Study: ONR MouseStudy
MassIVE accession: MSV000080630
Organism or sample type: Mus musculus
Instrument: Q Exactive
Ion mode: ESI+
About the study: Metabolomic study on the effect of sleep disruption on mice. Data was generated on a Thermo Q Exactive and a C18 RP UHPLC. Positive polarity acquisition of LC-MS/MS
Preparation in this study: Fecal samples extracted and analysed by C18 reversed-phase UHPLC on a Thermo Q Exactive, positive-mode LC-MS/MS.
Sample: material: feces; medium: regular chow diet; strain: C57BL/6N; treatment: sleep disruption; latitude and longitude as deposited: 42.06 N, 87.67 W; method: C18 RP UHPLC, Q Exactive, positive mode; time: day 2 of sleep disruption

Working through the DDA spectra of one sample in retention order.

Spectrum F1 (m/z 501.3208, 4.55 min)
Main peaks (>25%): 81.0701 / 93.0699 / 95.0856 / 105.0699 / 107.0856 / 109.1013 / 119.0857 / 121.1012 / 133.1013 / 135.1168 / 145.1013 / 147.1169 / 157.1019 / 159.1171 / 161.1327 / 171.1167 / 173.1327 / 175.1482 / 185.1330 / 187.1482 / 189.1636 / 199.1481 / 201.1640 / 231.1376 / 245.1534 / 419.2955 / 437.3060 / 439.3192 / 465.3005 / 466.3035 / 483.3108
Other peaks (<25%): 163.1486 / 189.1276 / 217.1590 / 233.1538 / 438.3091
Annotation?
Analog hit: ilexgeninA | CC1CCC2(C(=O)O)CCC3(C)C(=CCC4C5(C)CCC(O)C(C)(C(=O)O)C5CCC43C)C2C1(C)O | [M+H]+ | delta -2.0157 | -H2. Formula C30H44O6, [M+H]+. Probably two fewer hydrogens (one more ring or double bond); the site is not known. The scaffold is a hypothesis.
Assigned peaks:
- 81.0701 = C6H9+
- 93.0699 = C7H9+
- 95.0856 = C7H11+
- 105.0699 = C8H9+
- 107.0856 = C8H11+
- 109.1013 = C8H13+
- 119.0857 = C9H11+
- 121.1012 = C9H13+
- 133.1013 = C10H13+
- 135.1168 = C10H15+
- 145.1013 = C11H13+
- 147.1169 = C11H15+
- 157.1019 = C12H13+
- 159.1171 = C12H15+
- 161.1327 = C12H17+
- 163.1486 = C12H19+
- 171.1167 = C13H15+
- 173.1327 = C13H17+
- 175.1482 = C13H19+
- 185.1330 = C14H17+
- 187.1482 = C14H19+
- 189.1636 = C14H21+
- 199.1481 = C15H19+
- 201.1640 = C15H21+
- 217.1590 = C15H21O+
- 245.1534 = C16H21O2+
- 419.2955 = C29H39O2+
- 437.3060 = C29H41O3+
- 439.3192 = C29H43O3+
- 465.3005 = C30H41O4+
- 483.3108 = C30H43O5+

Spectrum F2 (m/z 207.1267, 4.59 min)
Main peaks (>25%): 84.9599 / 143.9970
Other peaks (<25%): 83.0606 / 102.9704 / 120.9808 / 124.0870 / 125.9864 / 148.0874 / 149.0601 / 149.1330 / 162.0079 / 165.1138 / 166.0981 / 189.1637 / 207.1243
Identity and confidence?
Unassigned.

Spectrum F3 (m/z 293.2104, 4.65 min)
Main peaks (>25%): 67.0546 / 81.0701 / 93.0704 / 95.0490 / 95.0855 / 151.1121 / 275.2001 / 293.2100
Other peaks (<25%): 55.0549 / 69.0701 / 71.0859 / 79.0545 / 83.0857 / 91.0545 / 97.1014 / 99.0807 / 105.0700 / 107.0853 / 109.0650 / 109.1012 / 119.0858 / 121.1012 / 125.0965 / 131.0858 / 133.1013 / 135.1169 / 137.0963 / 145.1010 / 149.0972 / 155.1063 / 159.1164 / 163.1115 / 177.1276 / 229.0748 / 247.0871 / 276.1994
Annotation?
The ion is C18H29O3+. Class: Fatty Acyls. Confidence 1.00.
Assigned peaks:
- 55.0549 = C4H7+
- 67.0546 = C5H7+
- 69.0701 = C5H9+
- 71.0859 = C5H11+
- 79.0545 = C6H7+
- 81.0701 = C6H9+
- 83.0857 = C6H11+
- 91.0545 = C7H7+
- 93.0704 = C7H9+
- 95.0490 = C6H7O+
- 95.0855 = C7H11+
- 97.1014 = C7H13+
- 99.0807 = C6H11O+
- 105.0700 = C8H9+
- 107.0853 = C8H11+
- 109.0650 = C7H9O+
- 109.1012 = C8H13+
- 119.0858 = C9H11+
- 121.1012 = C9H13+
- 125.0965 = C8H13O+
- 131.0858 = C10H11+
- 133.1013 = C10H13+
- 135.1169 = C10H15+
- 137.0963 = C9H13O+
- 145.1010 = C11H13+
- 149.0972 = C10H13O+
- 151.1121 = C10H15O+
- 155.1063 = C9H15O2+
- 159.1164 = C12H15+
- 163.1115 = C11H15O+
- 177.1276 = C12H17O+
- 275.2001 = C18H27O2+
- 293.2100 = precursor

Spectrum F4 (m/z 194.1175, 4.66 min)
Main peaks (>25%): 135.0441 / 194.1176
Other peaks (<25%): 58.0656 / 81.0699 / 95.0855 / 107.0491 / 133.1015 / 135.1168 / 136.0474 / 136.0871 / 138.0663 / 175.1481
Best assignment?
The ion is C11H16NO2+. Confidence 1.00.
Assigned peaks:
- 58.0656 = C3H8N+
- 81.0699 = C6H9+
- 95.0855 = C7H11+
- 135.0441 = C8H7O2+
- 194.1176 = precursor
Possible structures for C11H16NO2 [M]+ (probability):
- (4-carboxyphenyl)methyl-trimethylazanium, C[N+](C)(C)Cc1ccc(C(=O)O)cc1 30%
- not listed 70%

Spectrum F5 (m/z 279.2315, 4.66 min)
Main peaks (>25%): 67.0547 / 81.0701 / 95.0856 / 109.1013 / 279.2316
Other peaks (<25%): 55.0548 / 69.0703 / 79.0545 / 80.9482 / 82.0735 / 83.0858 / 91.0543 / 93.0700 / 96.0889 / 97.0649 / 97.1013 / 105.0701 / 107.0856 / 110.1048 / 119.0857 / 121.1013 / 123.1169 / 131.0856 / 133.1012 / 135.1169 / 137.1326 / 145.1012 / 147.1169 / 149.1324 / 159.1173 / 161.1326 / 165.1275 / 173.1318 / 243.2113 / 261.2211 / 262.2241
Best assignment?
The ion is C18H31O2+. Class: Fatty Acyls. Confidence 1.00.
Assigned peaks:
- 55.0548 = C4H7+
- 67.0547 = C5H7+
- 69.0703 = C5H9+
- 79.0545 = C6H7+
- 81.0701 = C6H9+
- 83.0858 = C6H11+
- 91.0543 = C7H7+
- 93.0700 = C7H9+
- 95.0856 = C7H11+
- 97.0649 = C6H9O+
- 97.1013 = C7H13+
- 105.0701 = C8H9+
- 107.0856 = C8H11+
- 109.1013 = C8H13+
- 119.0857 = C9H11+
- 121.1013 = C9H13+
- 123.1169 = C9H15+
- 131.0856 = C10H11+
- 133.1012 = C10H13+
- 135.1169 = C10H15+
- 137.1326 = C10H17+
- 145.1012 = C11H13+
- 147.1169 = C11H15+
- 149.1324 = C11H17+
- 161.1326 = C12H17+
- 165.1275 = C11H17O+
- 243.2113 = C18H27+
- 261.2211 = C18H29O+
- 279.2316 = precursor

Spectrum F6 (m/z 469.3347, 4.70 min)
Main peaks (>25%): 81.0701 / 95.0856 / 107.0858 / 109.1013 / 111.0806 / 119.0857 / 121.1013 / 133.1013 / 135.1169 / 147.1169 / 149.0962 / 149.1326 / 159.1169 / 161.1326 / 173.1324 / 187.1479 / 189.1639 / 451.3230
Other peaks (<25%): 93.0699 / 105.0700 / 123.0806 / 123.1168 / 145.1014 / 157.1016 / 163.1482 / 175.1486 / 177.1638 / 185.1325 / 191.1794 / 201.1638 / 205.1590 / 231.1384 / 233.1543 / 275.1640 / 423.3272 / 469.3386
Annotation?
The ion is C30H45O4+. Class: Prenol lipids. Confidence 1.00.
Assigned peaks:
- 81.0701 = C6H9+
- 93.0699 = C7H9+
- 95.0856 = C7H11+
- 105.0700 = C8H9+
- 107.0858 = C8H11+
- 109.1013 = C8H13+
- 111.0806 = C7H11O+
- 119.0857 = C9H11+
- 121.1013 = C9H13+
- 123.0806 = C8H11O+
- 123.1168 = C9H15+
- 133.1013 = C10H13+
- 135.1169 = C10H15+
- 145.1014 = C11H13+
- 147.1169 = C11H15+
- 149.0962 = C10H13O+
- 149.1326 = C11H17+
- 157.1016 = C12H13+
- 159.1169 = C12H15+
- 161.1326 = C12H17+
- 163.1482 = C12H19+
- 173.1324 = C13H17+
- 175.1486 = C13H19+
- 177.1638 = C13H21+
- 185.1325 = C14H17+
- 187.1479 = C14H19+
- 189.1639 = C14H21+
- 191.1794 = C14H23+
- 201.1638 = C15H21+
- 205.1590 = C14H21O+
- 231.1384 = C15H19O2+
- 233.1543 = C15H21O2+
- 275.1640 = C17H23O3+
- 423.3272 = C29H43O2+
- 451.3230 = C30H43O3+

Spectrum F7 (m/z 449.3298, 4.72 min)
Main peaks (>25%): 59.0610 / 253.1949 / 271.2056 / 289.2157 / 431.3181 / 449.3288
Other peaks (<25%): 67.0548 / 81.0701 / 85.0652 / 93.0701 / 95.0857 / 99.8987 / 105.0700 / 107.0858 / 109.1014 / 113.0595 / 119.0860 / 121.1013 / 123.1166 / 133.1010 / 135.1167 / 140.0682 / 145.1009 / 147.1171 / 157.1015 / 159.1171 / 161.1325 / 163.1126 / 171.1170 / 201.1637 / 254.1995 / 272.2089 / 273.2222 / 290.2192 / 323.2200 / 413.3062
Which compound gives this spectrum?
C27H45O5+; most likely C27H44O5 as [M+H]+. No structure assigned. Class: Steroids and steroid derivatives. Confidence 0.95.
Assigned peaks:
- 67.0548 = C5H7+
- 81.0701 = C6H9+
- 85.0652 = C5H9O+
- 93.0701 = C7H9+
- 95.0857 = C7H11+
- 105.0700 = C8H9+
- 107.0858 = C8H11+
- 109.1014 = C8H13+
- 113.0595 = C6H9O2+
- 119.0860 = C9H11+
- 121.1013 = C9H13+
- 123.1166 = C9H15+
- 133.1010 = C10H13+
- 135.1167 = C10H15+
- 145.1009 = C11H13+
- 147.1171 = C11H15+
- 157.1015 = C12H13+
- 159.1171 = C12H15+
- 161.1325 = C12H17+
- 163.1126 = C11H15O+
- 171.1170 = C13H15+
- 201.1637 = C15H21+
- 271.2056 = C19H27O+
- 273.2222 = C19H29O+
- 289.2157 = C19H29O2+
- 323.2200 = C19H31O4+
- 413.3062 = C27H41O3+
- 431.3181 = C27H43O4+
- 449.3288 = precursor

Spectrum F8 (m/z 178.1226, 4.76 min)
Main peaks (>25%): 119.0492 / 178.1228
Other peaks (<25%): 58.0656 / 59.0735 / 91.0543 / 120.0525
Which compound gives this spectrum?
The ion is C11H16NO+. Class: Benzene and substituted derivatives. Confidence 1.00.
Assigned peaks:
- 58.0656 = C3H8N+
- 91.0543 = C7H7+
- 119.0492 = C8H7O+
- 178.1228 = precursor
Possible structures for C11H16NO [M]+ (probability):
- (3-formylphenyl)methyl-trimethylazanium, C[N+](C)(C)Cc1cccc(C=O)c1 34%
- (2-formylphenyl)methyl-trimethylazanium, C[N+](C)(C)Cc1ccccc1C=O 27%
- trimethyl(phenacyl)azanium, C[N+](C)(C)CC(=O)c1ccccc1 16%
- (4-formylphenyl)methyl-trimethylazanium, C[N+](C)(C)Cc1ccc(C=O)cc1 4%
- not listed 19%

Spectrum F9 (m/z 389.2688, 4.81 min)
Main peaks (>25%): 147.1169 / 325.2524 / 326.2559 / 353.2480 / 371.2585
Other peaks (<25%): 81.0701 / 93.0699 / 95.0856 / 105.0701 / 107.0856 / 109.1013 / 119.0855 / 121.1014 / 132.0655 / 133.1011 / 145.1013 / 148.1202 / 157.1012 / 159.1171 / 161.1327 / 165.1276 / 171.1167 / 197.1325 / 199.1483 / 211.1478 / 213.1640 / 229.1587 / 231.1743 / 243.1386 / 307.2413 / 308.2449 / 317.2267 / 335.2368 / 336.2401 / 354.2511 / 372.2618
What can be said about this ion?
The ion is C24H37O4+. Class: Steroids and steroid derivatives. Confidence 1.00.
Assigned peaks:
- 81.0701 = C6H9+
- 93.0699 = C7H9+
- 95.0856 = C7H11+
- 107.0856 = C8H11+
- 119.0855 = C9H11+
- 121.1014 = C9H13+
- 133.1011 = C10H13+
- 145.1013 = C11H13+
- 147.1169 = C11H15+
- 157.1012 = C12H13+
- 159.1171 = C12H15+
- 161.1327 = C12H17+
- 165.1276 = C11H17O+
- 197.1325 = C15H17+
- 199.1483 = C15H19+
- 211.1478 = C16H19+
- 213.1640 = C16H21+
- 229.1587 = C16H21O+
- 243.1386 = C16H19O2+
- 307.2413 = C23H31+
- 325.2524 = C23H33O+
- 335.2368 = C24H31O+
- 353.2480 = C24H33O2+
- 371.2585 = C24H35O3+

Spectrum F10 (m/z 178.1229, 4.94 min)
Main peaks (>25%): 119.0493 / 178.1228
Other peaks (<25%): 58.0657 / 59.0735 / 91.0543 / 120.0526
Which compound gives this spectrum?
The ion is C11H16NO+. Class: Benzene and substituted derivatives. Confidence 1.00.
Assigned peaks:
- 58.0657 = C3H8N+
- 91.0543 = C7H7+
- 119.0493 = C8H7O+
- 178.1228 = precursor
Possible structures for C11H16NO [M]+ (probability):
- (3-formylphenyl)methyl-trimethylazanium, C[N+](C)(C)Cc1cccc(C=O)c1 34%
- (2-formylphenyl)methyl-trimethylazanium, C[N+](C)(C)Cc1ccccc1C=O 27%
- trimethyl(phenacyl)azanium, C[N+](C)(C)CC(=O)c1ccccc1 16%
- (4-formylphenyl)methyl-trimethylazanium, C[N+](C)(C)Cc1ccc(C=O)cc1 4%
- not listed 19%

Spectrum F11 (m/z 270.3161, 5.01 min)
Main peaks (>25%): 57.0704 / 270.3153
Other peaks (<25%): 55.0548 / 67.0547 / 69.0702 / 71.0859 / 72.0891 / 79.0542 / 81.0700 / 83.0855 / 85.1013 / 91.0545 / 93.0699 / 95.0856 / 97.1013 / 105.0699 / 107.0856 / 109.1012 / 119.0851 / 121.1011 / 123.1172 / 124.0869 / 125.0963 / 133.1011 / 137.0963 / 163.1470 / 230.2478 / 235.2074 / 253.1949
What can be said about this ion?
The ion is C18H40N+. Class: Organonitrogen compounds. May be an in-source fragment. Confidence 1.00.
Assigned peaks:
- 55.0548 = C4H7+
- 57.0704 = C4H9+
- 69.0702 = C5H9+
- 71.0859 = C5H11+
- 83.0855 = C6H11+
- 85.1013 = C6H13+
- 97.1013 = C7H13+
- 270.3153 = precursor

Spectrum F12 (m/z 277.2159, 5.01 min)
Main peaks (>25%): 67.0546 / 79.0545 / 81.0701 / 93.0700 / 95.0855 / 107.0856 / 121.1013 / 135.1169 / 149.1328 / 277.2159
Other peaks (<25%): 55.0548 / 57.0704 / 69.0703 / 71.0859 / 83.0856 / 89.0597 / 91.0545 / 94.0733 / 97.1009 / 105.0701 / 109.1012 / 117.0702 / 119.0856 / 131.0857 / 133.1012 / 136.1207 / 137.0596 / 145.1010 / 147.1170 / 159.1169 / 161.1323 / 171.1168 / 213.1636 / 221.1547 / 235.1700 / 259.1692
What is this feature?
The ion is C18H29O2+. Class: Fatty Acyls. Confidence 1.00.
Assigned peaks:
- 55.0548 = C4H7+
- 57.0704 = C4H9+
- 67.0546 = C5H7+
- 69.0703 = C5H9+
- 71.0859 = C5H11+
- 79.0545 = C6H7+
- 81.0701 = C6H9+
- 83.0856 = C6H11+
- 91.0545 = C7H7+
- 93.0700 = C7H9+
- 95.0855 = C7H11+
- 97.1009 = C7H13+
- 105.0701 = C8H9+
- 107.0856 = C8H11+
- 109.1012 = C8H13+
- 117.0702 = C9H9+
- 119.0856 = C9H11+
- 121.1013 = C9H13+
- 131.0857 = C10H11+
- 133.1012 = C10H13+
- 135.1169 = C10H15+
- 137.0596 = C8H9O2+
- 145.1010 = C11H13+
- 147.1170 = C11H15+
- 149.1328 = C11H17+
- 159.1169 = C12H15+
- 161.1323 = C12H17+
- 213.1636 = C16H21+
- 221.1547 = C14H21O2+
- 235.1700 = C15H23O2+
- 277.2159 = precursor
